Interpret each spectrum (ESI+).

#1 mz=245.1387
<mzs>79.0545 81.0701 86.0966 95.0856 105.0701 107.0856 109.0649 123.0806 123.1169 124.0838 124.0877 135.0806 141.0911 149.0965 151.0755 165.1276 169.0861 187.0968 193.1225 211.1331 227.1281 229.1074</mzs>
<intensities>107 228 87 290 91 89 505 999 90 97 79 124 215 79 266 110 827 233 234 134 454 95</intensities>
Composition C12H21O5+; not identified further. (p = 0.99). RT = 169 s.
Peak formulas, by exact mass: 229.1074 = C11H17O5+ loss of CH4 | 227.1281 = C12H19O4+ loss of H2O | 187.0968 = C9H15O4+ loss of C3H6O | 169.0861 = C9H13O3+ loss of C3H8O2 | 165.1276 = C11H17O+ loss of CH4O4 | 151.0755 = C9H11O2+ loss of C3H10O3 | 149.0965 = C10H13O+ loss of C2H8O4 | 141.0911 = C8H13O2+ | 135.0806 = C9H11O+ | 123.1169 = C9H15+ | 123.0806 = C8H11O+ | 109.0649 = C7H9O+ | 107.0856 = C8H11+ | 105.0701 = C8H9+ | 95.0856 = C7H11+ | 81.0701 = C6H9+ | 79.0545 = C6H7+

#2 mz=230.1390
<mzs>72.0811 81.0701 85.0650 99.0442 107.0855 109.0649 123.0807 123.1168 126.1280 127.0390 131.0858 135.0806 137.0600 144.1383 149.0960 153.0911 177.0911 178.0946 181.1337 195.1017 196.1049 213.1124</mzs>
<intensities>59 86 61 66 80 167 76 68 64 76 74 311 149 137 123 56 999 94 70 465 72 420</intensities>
Composition C11H20NO4+; not identified further. (p = 1.00). RT = 170 s.
Peak formulas, by exact mass: 213.1124 = C11H17O4+ loss of NH3 | 195.1017 = C11H15O3+ loss of H2O + NH3 | 177.0911 = C11H13O2+ loss of 2 H2O + NH3 | 153.0911 = C9H13O2+ loss of C2H7NO2 | 149.0960 = C10H13O+ loss of CH7NO3 | 137.0600 = C8H9O2+ loss of C3H11NO2 | 135.0806 = C9H11O+ loss of C2H9NO3 | 131.0858 = C10H11+ loss of CH9NO4 | 127.0390 = C6H7O3+ | 123.1168 = C9H15+ | 123.0807 = C8H11O+ | 109.0649 = C7H9O+ | 107.0855 = C8H11+ | 99.0442 = C5H7O2+ | 85.0650 = C5H9O+ | 81.0701 = C6H9+

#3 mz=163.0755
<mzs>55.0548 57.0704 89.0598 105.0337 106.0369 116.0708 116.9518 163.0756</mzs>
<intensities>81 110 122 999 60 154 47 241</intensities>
Composition C10H11O2+; not identified further. May be an in-source fragment. (p = 1.00). RT = 171 s.
Peak formulas, by exact mass: 163.0756 = C10H11O2+ (precursor) | 105.0337 = C7H5O+ loss of C3H6O | 55.0548 = C4H7+

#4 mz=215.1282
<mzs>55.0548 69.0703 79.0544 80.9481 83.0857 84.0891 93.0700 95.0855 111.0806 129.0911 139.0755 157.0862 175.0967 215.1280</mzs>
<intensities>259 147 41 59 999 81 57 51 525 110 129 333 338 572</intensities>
Composition C11H19O4+; not identified further. (p = 1.00). RT = 172 s.
Peak formulas, by exact mass: 215.1280 = C11H19O4+ (precursor) | 175.0967 = C8H15O4+ loss of C3H4 | 157.0862 = C8H13O3+ loss of C3H6O | 139.0755 = C8H11O2+ loss of C3H8O2 | 129.0911 = C7H13O2+ loss of C4H6O2 | 111.0806 = C7H11O+ | 95.0855 = C7H11+ | 93.0700 = C7H9+ | 83.0857 = C6H11+ | 79.0544 = C6H7+ | 69.0703 = C5H9+ | 55.0548 = C4H7+

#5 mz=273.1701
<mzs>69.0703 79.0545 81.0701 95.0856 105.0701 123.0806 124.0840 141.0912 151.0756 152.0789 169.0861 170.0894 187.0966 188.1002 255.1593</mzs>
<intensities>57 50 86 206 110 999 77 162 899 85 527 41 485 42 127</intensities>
Composition C14H25O5+; not identified further. (p = 0.99). RT = 172 s.
Peak formulas, by exact mass: 255.1593 = C14H23O4+ loss of H2O | 187.0966 = C9H15O4+ loss of C5H10O | 169.0861 = C9H13O3+ | 141.0912 = C8H13O2+ | 123.0806 = C8H11O+ | 105.0701 = C8H9+ | 95.0856 = C7H11+ | 81.0701 = C6H9+ | 79.0545 = C6H7+ | 69.0703 = C5H9+

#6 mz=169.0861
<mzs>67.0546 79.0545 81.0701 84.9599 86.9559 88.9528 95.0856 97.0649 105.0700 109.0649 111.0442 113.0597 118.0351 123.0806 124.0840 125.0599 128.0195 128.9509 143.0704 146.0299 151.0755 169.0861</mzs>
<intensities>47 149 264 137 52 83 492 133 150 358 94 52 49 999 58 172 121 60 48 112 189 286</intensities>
Composition C9H13O3+; not identified further. (p = 1.00). RT = 173 s.
Peak formulas, by exact mass: 169.0861 = C9H13O3+ (precursor) | 151.0755 = C9H11O2+ loss of H2O | 143.0704 = C7H11O3+ loss of C2H2 | 125.0599 = C7H9O2+ loss of C2H4O | 123.0806 = C8H11O+ loss of CH2O2 | 113.0597 = C6H9O2+ loss of C3H4O | 111.0442 = C6H7O2+ loss of C3H6O | 109.0649 = C7H9O+ loss of C2H4O2 | 105.0700 = C8H9+ loss of CH2O2 + H2O | 97.0649 = C6H9O+ loss of C3H4O2 | 95.0856 = C7H11+ loss of C2H2O3 | 81.0701 = C6H9+ loss of C3H4O3 | 79.0545 = C6H7+ loss of C3H6O3 | 67.0546 = C5H7+

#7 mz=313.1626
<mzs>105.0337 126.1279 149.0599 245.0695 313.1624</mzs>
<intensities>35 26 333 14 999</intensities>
Ion C14H26NaO6+, likely [M+Na]+ of C14H26O6; structure open. Another ion of the same compound would help confirm this. (p = 0.92). RT = 173 s.
Peak formulas, by exact mass: 313.1624 = C14H26NaO6+ (precursor) | 149.0599 = C9H9O2+ | 105.0337 = C7H5O+

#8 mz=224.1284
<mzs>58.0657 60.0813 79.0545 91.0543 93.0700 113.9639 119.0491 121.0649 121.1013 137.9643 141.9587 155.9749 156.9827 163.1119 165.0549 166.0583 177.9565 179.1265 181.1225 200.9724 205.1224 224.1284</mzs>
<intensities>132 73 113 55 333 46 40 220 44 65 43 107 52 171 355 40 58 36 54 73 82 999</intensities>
Composition C12H18NO3+; not identified further. (p = 1.00). RT = 173 s.
Peak formulas, by exact mass: 224.1284 = C12H18NO3+ (precursor) | 181.1225 = C11H17O2+ loss of HNCO | 165.0549 = C9H9O3+ loss of C3H9N | 163.1119 = C11H15O+ loss of CH3NO2 | 121.1013 = C9H13+ | 121.0649 = C8H9O+ | 119.0491 = C8H7O+ | 93.0700 = C7H9+ | 91.0543 = C7H7+ | 79.0545 = C6H7+ | 60.0813 = C3H10N+ | 58.0657 = C3H8N+

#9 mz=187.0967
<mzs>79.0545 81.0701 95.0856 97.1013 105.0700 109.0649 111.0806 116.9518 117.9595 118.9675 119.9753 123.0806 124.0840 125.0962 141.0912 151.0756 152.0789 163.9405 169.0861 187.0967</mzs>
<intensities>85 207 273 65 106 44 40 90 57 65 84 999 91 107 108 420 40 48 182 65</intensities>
Composition C9H15O4+; not identified further. (p = 1.00) Possibly an in-source product of scan 5. RT = 174 s.
Peak formulas, by exact mass: 187.0967 = C9H15O4+ (precursor) | 169.0861 = C9H13O3+ loss of H2O | 151.0756 = C9H11O2+ loss of 2 H2O | 141.0912 = C8H13O2+ loss of CH2O2 | 125.0962 = C8H13O+ loss of CH2O3 | 123.0806 = C8H11O+ loss of CH2O2 + H2O | 111.0806 = C7H11O+ loss of C2H4O3 | 109.0649 = C7H9O+ loss of C2H6O3 | 105.0700 = C8H9+ loss of CH6O4 | 97.1013 = C7H13+ loss of C2H2O4 | 95.0856 = C7H11+ loss of C2H4O4 | 81.0701 = C6H9+ | 79.0545 = C6H7+

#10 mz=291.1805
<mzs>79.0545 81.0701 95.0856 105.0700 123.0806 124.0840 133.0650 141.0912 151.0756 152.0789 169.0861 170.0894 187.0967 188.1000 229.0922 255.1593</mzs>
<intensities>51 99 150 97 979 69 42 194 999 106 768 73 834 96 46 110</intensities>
Ion C14H27O6+, likely [M+H]+ of C14H26O6; structure open. (p = 0.99). RT = 174 s.
Peak formulas, by exact mass: 255.1593 = C14H23O4+ loss of 2 H2O | 187.0967 = C9H15O4+ | 151.0756 = C9H11O2+ | 141.0912 = C8H13O2+ | 133.0650 = C9H9O+ | 123.0806 = C8H11O+ | 105.0700 = C8H9+ | 95.0856 = C7H11+ | 81.0701 = C6H9+ | 79.0545 = C6H7+

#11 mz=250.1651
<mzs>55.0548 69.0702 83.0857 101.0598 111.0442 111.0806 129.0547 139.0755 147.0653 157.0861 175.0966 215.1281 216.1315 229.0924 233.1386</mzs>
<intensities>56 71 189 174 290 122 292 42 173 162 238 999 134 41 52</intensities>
Composition C11H24NO5+; not identified further. Class: Hydroxy acids and derivatives. (p = 1.00). RT = 175 s.
Peak formulas, by exact mass: 233.1386 = C11H21O5+ loss of NH3 | 215.1281 = C11H19O4+ loss of H2O + NH3 | 175.0966 = C8H15O4+ loss of C3H9NO | 157.0861 = C8H13O3+ loss of C3H11NO2 | 147.0653 = C6H11O4+ | 139.0755 = C8H11O2+ | 129.0547 = C6H9O3+ | 111.0806 = C7H11O+ | 111.0442 = C6H7O2+ | 101.0598 = C5H9O2+ | 83.0857 = C6H11+ | 69.0702 = C5H9+ | 55.0548 = C4H7+

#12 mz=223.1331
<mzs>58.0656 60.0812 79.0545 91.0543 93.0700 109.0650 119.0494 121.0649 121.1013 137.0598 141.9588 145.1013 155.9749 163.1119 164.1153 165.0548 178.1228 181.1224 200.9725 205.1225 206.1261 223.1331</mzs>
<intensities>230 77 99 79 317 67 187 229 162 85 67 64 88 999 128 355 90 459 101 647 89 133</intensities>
Composition C13H19O3+; not identified further. (p = 1.00). RT = 176 s.
Peak formulas, by exact mass: 223.1331 = C13H19O3+ (precursor) | 205.1225 = C13H17O2+ loss of H2O | 181.1224 = C11H17O2+ loss of C2H2O | 165.0548 = C9H9O3+ loss of C4H10 | 163.1119 = C11H15O+ loss of C2H4O2 | 145.1013 = C11H13+ loss of C2H6O3 | 137.0598 = C8H9O2+ loss of C5H10O | 121.1013 = C9H13+ | 121.0649 = C8H9O+ | 119.0494 = C8H7O+ | 109.0650 = C7H9O+ | 93.0700 = C7H9+ | 91.0543 = C7H7+ | 79.0545 = C6H7+

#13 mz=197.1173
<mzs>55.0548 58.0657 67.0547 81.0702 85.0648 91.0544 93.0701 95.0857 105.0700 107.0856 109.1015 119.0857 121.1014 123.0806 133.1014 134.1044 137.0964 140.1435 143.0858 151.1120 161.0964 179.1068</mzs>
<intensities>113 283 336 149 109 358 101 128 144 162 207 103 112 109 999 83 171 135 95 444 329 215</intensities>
Composition C11H17O3+; not identified further. (p = 1.00). RT = 177 s.
Chance of each structure for C11H16O3 [M+H]+: 0.26 Loliolide, CC1(C)CC(O)CC2(C)OC(=O)C=C12 | 0.04 1-oxacyclododec-9-ene-2,12-dione, O=C1CC=CCCCCCCC(=O)O1 | 0.70 something else
Peak formulas, by exact mass: 179.1068 = C11H15O2+ loss of H2O | 161.0964 = C11H13O+ loss of 2 H2O | 151.1120 = C10H15O+ loss of CH2O2 | 143.0858 = C11H11+ loss of 3 H2O | 137.0964 = C9H13O+ loss of C2H4O2 | 133.1014 = C10H13+ loss of CH2O2 + H2O | 123.0806 = C8H11O+ loss of C3H6O2 | 121.1014 = C9H13+ loss of C2H4O3 | 119.0857 = C9H11+ loss of C2H6O3 | 109.1015 = C8H13+ loss of C3H4O3 | 107.0856 = C8H11+ loss of C3H6O3 | 105.0700 = C8H9+ loss of C3H8O3 | 95.0857 = C7H11+ | 93.0701 = C7H9+ | 91.0544 = C7H7+ | 85.0648 = C5H9O+ | 81.0702 = C6H9+ | 67.0547 = C5H7+ | 55.0548 = C4H7+

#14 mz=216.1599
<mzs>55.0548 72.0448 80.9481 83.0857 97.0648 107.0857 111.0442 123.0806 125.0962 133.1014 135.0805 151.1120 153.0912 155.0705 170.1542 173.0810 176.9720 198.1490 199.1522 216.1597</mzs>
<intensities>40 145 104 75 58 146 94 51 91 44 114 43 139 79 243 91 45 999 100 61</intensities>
Ion C11H22NO3+, likely [M+H]+ of C11H21NO3; structure open. (p = 0.87). RT = 178 s.
Chance of each structure for C11H21NO3 [M+H]+: 0.19 CN(C)C(=O)CCCCCCCC(=O)O (in silico) | 0.03 Ala-C8:0, CCCCCCCC(=O)NC(C)C(=O)O | 0.78 something else
Peak formulas, by exact mass: 216.1597 = C11H22NO3+ (precursor) | 198.1490 = C11H20NO2+ loss of H2O | 170.1542 = C10H20NO+ loss of CH2O2 | 153.0912 = C9H13O2+ loss of C2H9NO | 151.1120 = C10H15O+ loss of CH7NO2 | 135.0805 = C9H11O+ loss of C2H11NO2 | 133.1014 = C10H13+ loss of CH9NO3 | 125.0962 = C8H13O+ loss of C3H9NO2 | 123.0806 = C8H11O+ loss of C3H11NO2 | 111.0442 = C6H7O2+ | 107.0857 = C8H11+ | 97.0648 = C6H9O+ | 83.0857 = C6H11+ | 72.0448 = C3H6NO+ | 55.0548 = C4H7+

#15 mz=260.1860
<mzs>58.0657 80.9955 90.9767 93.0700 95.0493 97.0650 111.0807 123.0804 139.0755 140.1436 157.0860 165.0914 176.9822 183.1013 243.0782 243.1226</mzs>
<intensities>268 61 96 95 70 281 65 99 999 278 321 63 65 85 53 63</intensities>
Composition C13H26NO4+; not identified further. (p = 0.99). RT = 181 s.
Peak formulas, by exact mass: 183.1013 = C10H15O3+ loss of C3H11NO | 165.0914 = C10H13O2+ loss of C3H13NO2 | 157.0860 = C8H13O3+ | 139.0755 = C8H11O2+ | 123.0804 = C8H11O+ | 111.0807 = C7H11O+ | 97.0650 = C6H9O+ | 95.0493 = C6H7O+ | 93.0700 = C7H9+

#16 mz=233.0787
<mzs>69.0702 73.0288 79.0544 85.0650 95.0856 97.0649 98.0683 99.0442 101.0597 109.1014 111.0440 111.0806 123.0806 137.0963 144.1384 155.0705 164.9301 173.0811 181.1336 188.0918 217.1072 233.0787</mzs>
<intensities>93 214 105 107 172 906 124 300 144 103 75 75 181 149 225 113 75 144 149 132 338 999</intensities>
Ion C11H14NaO4+, likely [M+Na]+ of C11H14O4; structure open. Class: Benzene and substituted derivatives. Another ion of the same compound would help confirm this. (p = 0.93). RT = 183 s.
Peak formulas, by exact mass: 233.0787 = C11H14NaO4+ (precursor) | 173.0811 = C8H13O4+ loss of C3HNa | 155.0705 = C8H11O3+ loss of C3H3NaO | 137.0963 = C9H13O+ loss of C2HNaO3 | 123.0806 = C8H11O+ | 111.0806 = C7H11O+ | 111.0440 = C6H7O2+ | 109.1014 = C8H13+ | 101.0597 = C5H9O2+ | 99.0442 = C5H7O2+ | 97.0649 = C6H9O+ | 95.0856 = C7H11+ | 85.0650 = C5H9O+ | 79.0544 = C6H7+ | 73.0288 = C3H5O2+ | 69.0702 = C5H9+

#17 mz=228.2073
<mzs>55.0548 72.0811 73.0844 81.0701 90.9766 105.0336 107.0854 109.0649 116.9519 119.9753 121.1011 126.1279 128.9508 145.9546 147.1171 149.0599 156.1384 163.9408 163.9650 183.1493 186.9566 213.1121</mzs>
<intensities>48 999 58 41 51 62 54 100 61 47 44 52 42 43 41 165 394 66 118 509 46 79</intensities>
Composition C12H26N3O+; not identified further. (p = 0.92). RT = 184 s.
Peak formulas, by exact mass: 183.1493 = C10H19N2O+ loss of C2H7N | 156.1384 = C9H18NO+ loss of C3H8N2 | 126.1279 = C8H16N+ | 121.1011 = C9H13+ | 109.0649 = C7H9O+ | 107.0854 = C8H11+ | 105.0336 = C7H5O+ | 81.0701 = C6H9+ | 72.0811 = C4H10N+ | 55.0548 = C4H7+

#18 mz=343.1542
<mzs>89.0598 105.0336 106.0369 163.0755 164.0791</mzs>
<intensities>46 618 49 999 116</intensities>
Composition C20H23O5+; not identified further. Class: Benzene and substituted derivatives. (p = 1.00). RT = 185 s.
Peak formulas, by exact mass: 163.0755 = C10H11O2+ | 105.0336 = C7H5O+

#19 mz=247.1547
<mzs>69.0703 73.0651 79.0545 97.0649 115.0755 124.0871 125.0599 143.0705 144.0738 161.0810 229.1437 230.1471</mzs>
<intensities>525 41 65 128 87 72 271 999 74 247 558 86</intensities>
Ion C12H23O5+, likely [M+H]+ of C12H22O5; structure open. Class: Hydroxy acids and derivatives. (p = 0.99). RT = 189 s.
Chance of each structure for C12H22O5 [M+H]+: 0.15 CC(C)(CO)COC(=O)CCCCCC(=O)O (in silico) | 0.14 7-(5-hydroxypentoxy)-7-oxoheptanoic acid, O=C(O)CCCCCC(=O)OCCCCCO | 0.71 something else
Peak formulas, by exact mass: 229.1437 = C12H21O4+ loss of H2O | 161.0810 = C7H13O4+ loss of C5H10O | 143.0705 = C7H11O3+ | 125.0599 = C7H9O2+ | 115.0755 = C6H11O2+ | 97.0649 = C6H9O+ | 79.0545 = C6H7+ | 73.0651 = C4H9O+ | 69.0703 = C5H9+

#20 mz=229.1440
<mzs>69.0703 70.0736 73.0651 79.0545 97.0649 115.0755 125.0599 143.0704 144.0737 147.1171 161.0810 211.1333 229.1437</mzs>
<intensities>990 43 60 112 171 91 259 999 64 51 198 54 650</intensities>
Composition C12H21O4+; not identified further. (p = 1.00). RT = 189 s.
Peak formulas, by exact mass: 229.1437 = C12H21O4+ (precursor) | 211.1333 = C12H19O3+ loss of H2O | 161.0810 = C7H13O4+ loss of C5H8 | 147.1171 = C11H15+ loss of CH6O4 | 143.0704 = C7H11O3+ loss of C5H10O | 125.0599 = C7H9O2+ | 115.0755 = C6H11O2+ | 97.0649 = C6H9O+ | 79.0545 = C6H7+ | 73.0651 = C4H9O+ | 69.0703 = C5H9+

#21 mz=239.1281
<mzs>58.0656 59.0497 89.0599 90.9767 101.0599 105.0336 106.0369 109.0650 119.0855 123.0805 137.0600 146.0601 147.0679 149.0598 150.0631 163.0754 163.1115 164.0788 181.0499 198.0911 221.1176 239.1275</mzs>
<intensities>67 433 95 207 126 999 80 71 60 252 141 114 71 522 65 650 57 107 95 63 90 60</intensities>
Best ion formula, uncertain: C13H19O4+. (p = 0.71). RT = 190 s.
Peak formulas, by exact mass: 239.1275 = C13H19O4+ (precursor) | 221.1176 = C13H17O3+ loss of H2O | 181.0499 = C9H9O4+ loss of C4H10 | 163.1115 = C11H15O+ loss of C2H4O3 | 163.0754 = C10H11O2+ loss of C3H8O2 | 149.0598 = C9H9O2+ loss of C4H10O2 | 137.0600 = C8H9O2+ | 123.0805 = C8H11O+ | 119.0855 = C9H11+ | 109.0650 = C7H9O+ | 105.0336 = C7H5O+ | 101.0599 = C5H9O2+ | 89.0599 = C4H9O2+ | 59.0497 = C3H7O+

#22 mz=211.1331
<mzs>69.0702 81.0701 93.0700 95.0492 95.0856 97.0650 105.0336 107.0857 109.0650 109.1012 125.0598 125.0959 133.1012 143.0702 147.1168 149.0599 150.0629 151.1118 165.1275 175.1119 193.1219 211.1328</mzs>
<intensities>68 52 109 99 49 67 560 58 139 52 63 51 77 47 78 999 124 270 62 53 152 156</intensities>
Composition C12H19O3+; not identified further. (p = 1.00). RT = 190 s.
Peak formulas, by exact mass: 211.1328 = C12H19O3+ (precursor) | 193.1219 = C12H17O2+ loss of H2O | 175.1119 = C12H15O+ loss of 2 H2O | 165.1275 = C11H17O+ loss of CH2O2 | 151.1118 = C10H15O+ loss of C2H4O2 | 149.0599 = C9H9O2+ loss of C3H10O | 147.1168 = C11H15+ loss of CH2O2 + H2O | 143.0702 = C7H11O3+ loss of C5H8 | 133.1012 = C10H13+ loss of C2H6O3 | 125.0959 = C8H13O+ loss of C4H6O2 | 125.0598 = C7H9O2+ loss of C5H10O | 109.1012 = C8H13+ | 109.0650 = C7H9O+ | 107.0857 = C8H11+ | 105.0336 = C7H5O+ | 97.0650 = C6H9O+ | 95.0856 = C7H11+ | 95.0492 = C6H7O+ | 93.0700 = C7H9+ | 81.0701 = C6H9+ | 69.0702 = C5H9+

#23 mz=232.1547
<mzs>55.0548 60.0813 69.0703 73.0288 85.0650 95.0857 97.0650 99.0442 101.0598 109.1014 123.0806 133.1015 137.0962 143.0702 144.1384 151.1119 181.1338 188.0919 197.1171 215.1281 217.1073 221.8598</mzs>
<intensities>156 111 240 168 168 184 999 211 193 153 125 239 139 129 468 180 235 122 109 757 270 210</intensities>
Composition C11H22NO4+; not identified further. (p = 1.00). RT = 190 s.
Peak formulas, by exact mass: 215.1281 = C11H19O4+ loss of NH3 | 197.1171 = C11H17O3+ loss of H2O + NH3 | 188.0919 = C8H14NO4+ loss of C3H8 | 151.1119 = C10H15O+ loss of CH7NO3 | 143.0702 = C7H11O3+ loss of C4H11NO | 137.0962 = C9H13O+ loss of C2H9NO3 | 133.1015 = C10H13+ loss of CH9NO4 | 123.0806 = C8H11O+ | 109.1014 = C8H13+ | 101.0598 = C5H9O2+ | 99.0442 = C5H7O2+ | 97.0650 = C6H9O+ | 95.0857 = C7H11+ | 85.0650 = C5H9O+ | 73.0288 = C3H5O2+ | 69.0703 = C5H9+ | 55.0548 = C4H7+

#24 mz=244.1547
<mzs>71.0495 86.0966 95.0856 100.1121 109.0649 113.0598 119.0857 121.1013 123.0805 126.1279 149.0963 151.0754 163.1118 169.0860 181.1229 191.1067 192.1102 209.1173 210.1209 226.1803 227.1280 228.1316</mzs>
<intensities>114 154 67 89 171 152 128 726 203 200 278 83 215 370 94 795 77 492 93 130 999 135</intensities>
Composition C12H22NO4+; not identified further. (p = 1.00). RT = 192 s.
Peak formulas, by exact mass: 227.1280 = C12H19O4+ loss of NH3 | 209.1173 = C12H17O3+ loss of H2O + NH3 | 191.1067 = C12H15O2+ loss of 2 H2O + NH3 | 181.1229 = C11H17O2+ loss of CH5NO2 | 169.0860 = C9H13O3+ loss of C3H9NO | 163.1118 = C11H15O+ loss of CH7NO3 | 151.0754 = C9H11O2+ loss of C3H11NO2 | 149.0963 = C10H13O+ loss of C2H9NO3 | 123.0805 = C8H11O+ | 121.1013 = C9H13+ | 119.0857 = C9H11+ | 113.0598 = C6H9O2+ | 109.0649 = C7H9O+ | 95.0856 = C7H11+ | 71.0495 = C4H7O+

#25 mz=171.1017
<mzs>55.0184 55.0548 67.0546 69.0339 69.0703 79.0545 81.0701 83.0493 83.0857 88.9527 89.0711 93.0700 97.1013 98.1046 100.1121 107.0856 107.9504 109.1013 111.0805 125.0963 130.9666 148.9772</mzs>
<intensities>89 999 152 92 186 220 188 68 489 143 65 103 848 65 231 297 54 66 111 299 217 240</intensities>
Composition C9H15O3+; not identified further. Class: Lactones. (p = 1.00). RT = 193 s.
Peak formulas, by exact mass: 125.0963 = C8H13O+ loss of CH2O2 | 111.0805 = C7H11O+ loss of C2H4O2 | 109.1013 = C8H13+ loss of CH2O3 | 107.0856 = C8H11+ loss of CH2O2 + H2O | 97.1013 = C7H13+ loss of C2H2O3 | 93.0700 = C7H9+ loss of C2H6O3 | 83.0857 = C6H11+ loss of C3H4O3 | 83.0493 = C5H7O+ loss of C4H8O2 | 81.0701 = C6H9+ loss of C3H6O3 | 79.0545 = C6H7+ loss of C3H8O3 | 69.0703 = C5H9+ | 69.0339 = C4H5O+ | 67.0546 = C5H7+ | 55.0548 = C4H7+ | 55.0184 = C3H3O+

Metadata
Organism: Mus musculus
Mass spectrometer: Q Exactive
Study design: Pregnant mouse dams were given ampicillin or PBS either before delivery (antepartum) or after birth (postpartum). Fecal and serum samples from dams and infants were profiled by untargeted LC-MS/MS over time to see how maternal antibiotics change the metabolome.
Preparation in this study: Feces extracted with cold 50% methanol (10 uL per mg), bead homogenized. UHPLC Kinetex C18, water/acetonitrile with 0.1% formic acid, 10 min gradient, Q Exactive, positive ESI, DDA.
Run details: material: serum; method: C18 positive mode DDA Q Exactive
Title: Maternal Infant Mouse Antibiotics
Keywords: antibiotics, milk
Repository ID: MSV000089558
